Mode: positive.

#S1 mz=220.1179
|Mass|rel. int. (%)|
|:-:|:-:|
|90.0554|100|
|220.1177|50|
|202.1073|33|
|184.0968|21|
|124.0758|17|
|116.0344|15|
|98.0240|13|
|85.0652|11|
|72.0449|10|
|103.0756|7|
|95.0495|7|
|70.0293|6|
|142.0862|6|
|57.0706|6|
C9H17NO5, seen as [M+H]+. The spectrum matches pantothenic acid, C(=O)(NCCC(=O)O)C(O)C(C)(C)CO (MSI level 2). Compound class: Organooxygen compounds. It comes off at 47 s.
Annotated peaks: 220.1177 C9H18NO5+ precursor; 202.1073 C9H16NO4+ (H2O lost); 184.0968 C9H14NO3+ (2 H2O lost); 142.0862 C7H12NO2+ (C2H6O3 lost); 124.0758 C7H10NO+ (C2H8O4 lost); 116.0344 C4H6NO3+; 103.0756 C5H11O2+; 98.0240 C4H4NO2+; 95.0495 C6H7O+; 90.0554 C3H8NO2+; 85.0652 C5H9O+; 72.0449 C3H6NO+; 70.0293 C3H4NO+; 57.0706 C4H9+

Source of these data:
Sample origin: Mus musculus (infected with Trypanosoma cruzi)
Mass spectrometer: Q Exactive
Preparation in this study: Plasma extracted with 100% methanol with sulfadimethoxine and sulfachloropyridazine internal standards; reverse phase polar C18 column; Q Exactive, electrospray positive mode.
Method: polar C18, positive mode, Q Exactive
Latitude and longitude as deposited: 35.19 N, 97.44 W
Treatment: benznidazole
Extract: methanol (100%)
Material: blood plasma
Health: acute Chagas disease
Project: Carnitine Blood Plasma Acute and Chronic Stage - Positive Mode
